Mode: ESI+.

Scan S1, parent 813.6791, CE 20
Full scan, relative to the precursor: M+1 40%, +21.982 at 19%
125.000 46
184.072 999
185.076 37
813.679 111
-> [M+H]+ of SM 42:2;O2, C47H93N2O6P (rule-based lipid annotation). Only the total of carbons and double bonds is known. Observed at 21.1 min.
Assigned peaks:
  125.000: C2H6O4P+
  184.072: C5H15NO4P+
  813.679: C47H94N2O6P+ (precursor)

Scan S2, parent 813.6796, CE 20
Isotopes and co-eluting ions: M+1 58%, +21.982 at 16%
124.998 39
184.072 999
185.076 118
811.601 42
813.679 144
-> [M+H]+ of SM 42:2;O2, C47H93N2O6P (rule-based lipid annotation). Observed at 21.1 min.
Assigned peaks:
  184.072: C5H15NO4P+
  813.679: C47H94N2O6P+ (precursor)

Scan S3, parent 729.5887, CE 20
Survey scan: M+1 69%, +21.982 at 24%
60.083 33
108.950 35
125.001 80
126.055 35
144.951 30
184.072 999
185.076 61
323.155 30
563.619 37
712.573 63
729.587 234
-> [M+H]+ of SM 36:2;O2, C41H81N2O6P (rule-based lipid annotation). Sum composition; the individual chains are not resolved. Observed at 21.1 min.
Assigned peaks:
  184.072: C5H15NO4P+
  729.587: C41H82N2O6P+ (precursor)

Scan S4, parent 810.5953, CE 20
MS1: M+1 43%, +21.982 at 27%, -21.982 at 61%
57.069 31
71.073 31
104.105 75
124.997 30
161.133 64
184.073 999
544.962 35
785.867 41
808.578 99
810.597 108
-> Fragments are those of a phosphatidylcholine. Mass fits PC 38:4, C46H84NO8P, as [M+H]+. Only the total of carbons and double bonds is known. Observed at 21.1 min.
Assigned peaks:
  161.133: C12H17+
  184.073: C5H15NO4P+
  810.597: C46H85NO8P+ (precursor)

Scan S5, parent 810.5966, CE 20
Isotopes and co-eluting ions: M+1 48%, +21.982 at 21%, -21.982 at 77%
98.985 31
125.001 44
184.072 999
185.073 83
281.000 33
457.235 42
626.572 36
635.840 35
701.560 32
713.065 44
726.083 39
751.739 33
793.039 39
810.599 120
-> phosphatidylcholine; PC 38:4; C46H84NO8P; [M+H]+. Observed at 21.2 min.
Assigned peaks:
  184.072: C5H15NO4P+
  810.599: C46H85NO8P+ (precursor)

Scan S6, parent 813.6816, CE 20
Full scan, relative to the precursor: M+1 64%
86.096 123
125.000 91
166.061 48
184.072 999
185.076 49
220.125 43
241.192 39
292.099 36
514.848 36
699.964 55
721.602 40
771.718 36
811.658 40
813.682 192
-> sphingomyelin; SM 42:2;O2; C47H93N2O6P; [M+H]+. Sum composition; the individual chains are not resolved. Observed at 21.2 min.
Assigned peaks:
  86.096: C5H12N+
  125.000: C2H6O4P+
  184.072: C5H15NO4P+
  813.682: C47H94N2O6P+ (precursor)

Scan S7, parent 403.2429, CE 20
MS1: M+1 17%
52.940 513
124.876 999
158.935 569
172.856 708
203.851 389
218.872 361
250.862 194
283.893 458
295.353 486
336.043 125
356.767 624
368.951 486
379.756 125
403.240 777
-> Not annotated. Observed at 21.3 min.

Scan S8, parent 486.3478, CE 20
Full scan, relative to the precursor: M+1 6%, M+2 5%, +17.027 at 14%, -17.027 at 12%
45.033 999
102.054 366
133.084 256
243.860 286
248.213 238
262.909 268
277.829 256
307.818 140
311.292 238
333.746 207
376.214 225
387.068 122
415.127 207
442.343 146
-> Not annotated. Observed at 21.3 min.

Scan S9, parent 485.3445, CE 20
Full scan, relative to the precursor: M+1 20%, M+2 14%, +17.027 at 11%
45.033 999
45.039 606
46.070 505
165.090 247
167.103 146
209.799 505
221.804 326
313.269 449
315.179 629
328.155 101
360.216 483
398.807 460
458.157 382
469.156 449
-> No confident match or formula. Observed at 21.4 min.

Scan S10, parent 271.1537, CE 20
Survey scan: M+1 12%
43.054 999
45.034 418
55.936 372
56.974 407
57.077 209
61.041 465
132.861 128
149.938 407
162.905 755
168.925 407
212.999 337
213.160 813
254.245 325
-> No confident match or formula. Observed at 21.5 min.

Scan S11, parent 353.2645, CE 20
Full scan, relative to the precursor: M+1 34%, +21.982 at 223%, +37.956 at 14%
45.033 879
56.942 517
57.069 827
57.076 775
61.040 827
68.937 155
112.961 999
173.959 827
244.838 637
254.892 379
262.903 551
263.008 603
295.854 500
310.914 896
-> Unknown. Observed at 21.5 min.

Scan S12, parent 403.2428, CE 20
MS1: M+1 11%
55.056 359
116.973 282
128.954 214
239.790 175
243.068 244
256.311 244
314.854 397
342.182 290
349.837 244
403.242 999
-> Unassigned. Observed at 21.6 min.

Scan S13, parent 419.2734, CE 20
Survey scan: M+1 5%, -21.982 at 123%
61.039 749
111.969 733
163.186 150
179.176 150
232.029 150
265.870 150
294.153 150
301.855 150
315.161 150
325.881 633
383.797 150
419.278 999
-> Not annotated. Observed at 21.6 min.

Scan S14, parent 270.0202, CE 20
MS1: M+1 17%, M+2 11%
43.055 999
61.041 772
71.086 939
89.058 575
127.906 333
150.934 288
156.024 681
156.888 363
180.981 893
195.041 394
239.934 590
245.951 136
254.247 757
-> No annotation. Observed at 21.9 min.

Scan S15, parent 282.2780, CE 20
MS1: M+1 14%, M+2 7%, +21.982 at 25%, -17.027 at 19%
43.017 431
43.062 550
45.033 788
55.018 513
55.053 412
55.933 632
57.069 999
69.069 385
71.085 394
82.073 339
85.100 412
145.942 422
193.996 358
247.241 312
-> The ion is C18H36NO+. Observed at 21.9 min.
Assigned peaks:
  45.033: C2H5O+
  55.018: C3H3O+
  57.069: C4H9+
  69.069: C5H9+
  71.085: C5H11+
  85.100: C6H13+
  247.241: C18H31+ loss of H2O + NH3

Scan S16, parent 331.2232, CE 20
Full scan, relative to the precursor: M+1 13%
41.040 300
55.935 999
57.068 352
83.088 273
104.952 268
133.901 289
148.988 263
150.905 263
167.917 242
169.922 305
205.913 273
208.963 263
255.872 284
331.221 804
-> Unknown. Observed at 22.0 min.

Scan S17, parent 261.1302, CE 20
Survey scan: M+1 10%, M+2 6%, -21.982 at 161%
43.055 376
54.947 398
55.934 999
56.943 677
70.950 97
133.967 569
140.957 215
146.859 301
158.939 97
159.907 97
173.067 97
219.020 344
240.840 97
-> No confident match or formula. Observed at 22.1 min.

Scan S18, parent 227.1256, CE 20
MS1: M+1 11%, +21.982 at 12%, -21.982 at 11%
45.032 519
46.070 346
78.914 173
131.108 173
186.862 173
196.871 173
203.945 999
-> No confident match or formula. Observed at 22.2 min.

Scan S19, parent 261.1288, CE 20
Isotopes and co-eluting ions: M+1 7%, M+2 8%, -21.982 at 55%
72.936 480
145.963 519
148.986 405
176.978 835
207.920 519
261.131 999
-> Unassigned. Observed at 22.2 min.

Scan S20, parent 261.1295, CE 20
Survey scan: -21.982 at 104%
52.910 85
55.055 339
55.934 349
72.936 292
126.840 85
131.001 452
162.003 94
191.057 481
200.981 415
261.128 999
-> Not annotated. Observed at 22.2 min.

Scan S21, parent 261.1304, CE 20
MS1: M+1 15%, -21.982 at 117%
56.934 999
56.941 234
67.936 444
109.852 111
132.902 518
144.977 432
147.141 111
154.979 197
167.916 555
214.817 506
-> Not annotated. Observed at 22.2 min.

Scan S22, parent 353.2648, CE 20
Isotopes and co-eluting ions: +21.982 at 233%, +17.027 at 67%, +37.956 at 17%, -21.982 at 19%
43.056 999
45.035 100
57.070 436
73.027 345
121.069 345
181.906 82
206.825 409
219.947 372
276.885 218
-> Unassigned. Observed at 22.3 min.

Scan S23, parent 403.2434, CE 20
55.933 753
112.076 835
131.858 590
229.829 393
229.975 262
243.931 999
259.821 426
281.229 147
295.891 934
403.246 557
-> Unassigned. Observed at 22.6 min.

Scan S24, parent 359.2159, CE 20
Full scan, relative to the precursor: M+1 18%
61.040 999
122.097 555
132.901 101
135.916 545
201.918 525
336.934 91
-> Not annotated. Observed at 22.7 min.

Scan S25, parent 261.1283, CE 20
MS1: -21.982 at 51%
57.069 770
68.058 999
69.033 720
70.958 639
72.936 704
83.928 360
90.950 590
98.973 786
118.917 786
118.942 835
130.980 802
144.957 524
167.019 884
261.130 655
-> No confident match or formula. Observed at 22.7 min.

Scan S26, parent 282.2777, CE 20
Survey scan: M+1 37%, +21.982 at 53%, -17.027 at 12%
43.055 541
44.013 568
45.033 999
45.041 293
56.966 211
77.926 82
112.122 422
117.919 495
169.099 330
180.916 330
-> The ion is C18H36NO+. Observed at 22.8 min.
Assigned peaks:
  43.055: C3H7+
  44.013: CH2NO+
  45.033: C2H5O+
Candidates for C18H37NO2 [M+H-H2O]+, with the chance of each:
  0.45 Palmitoylethanolamide, CCCCCCCCCCCCCCCC(=O)NCCO
  0.55 not listed

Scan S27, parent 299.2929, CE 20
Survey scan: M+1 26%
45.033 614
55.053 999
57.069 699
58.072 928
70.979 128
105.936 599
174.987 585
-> The ion is C19H39O2+. Observed at 23.0 min.
Assigned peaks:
  45.033: C2H5O+
  55.053: C4H7+
  57.069: C4H9+

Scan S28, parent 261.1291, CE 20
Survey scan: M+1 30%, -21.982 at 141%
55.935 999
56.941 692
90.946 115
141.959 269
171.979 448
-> Not annotated. Observed at 23.0 min.

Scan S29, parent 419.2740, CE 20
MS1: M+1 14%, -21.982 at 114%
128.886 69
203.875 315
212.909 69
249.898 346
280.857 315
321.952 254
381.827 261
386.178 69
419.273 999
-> Not annotated. Observed at 23.1 min.

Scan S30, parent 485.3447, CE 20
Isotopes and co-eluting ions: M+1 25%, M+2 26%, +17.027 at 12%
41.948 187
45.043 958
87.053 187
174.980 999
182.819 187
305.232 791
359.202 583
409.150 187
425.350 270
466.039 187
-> No confident match or formula. Observed at 23.2 min.

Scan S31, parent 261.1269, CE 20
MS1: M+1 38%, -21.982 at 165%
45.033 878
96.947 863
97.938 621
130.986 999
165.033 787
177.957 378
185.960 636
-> Unknown. Observed at 23.2 min.

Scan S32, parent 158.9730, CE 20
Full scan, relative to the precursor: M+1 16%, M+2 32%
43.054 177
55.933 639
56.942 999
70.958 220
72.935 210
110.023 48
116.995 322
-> Unknown. Observed at 23.4 min.

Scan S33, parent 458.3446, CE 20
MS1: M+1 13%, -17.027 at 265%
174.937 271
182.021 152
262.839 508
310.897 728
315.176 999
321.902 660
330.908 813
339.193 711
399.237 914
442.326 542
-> Unknown. Observed at 23.4 min.

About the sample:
Source: Homo sapiens
MS platform: Bruker TIMS tof MS
Material: urine
Extract: FASP residue (concentrate)
Sample metadata: chromatography: Reversed phase; Bruker Intensity Solo 1.8 C18-2 (2.1 × 100 mm 1.8 μm 90 Å)
Dataset: Evaluation of FASP protocol for a mass spectrometry based multiomics analysis of urine sample
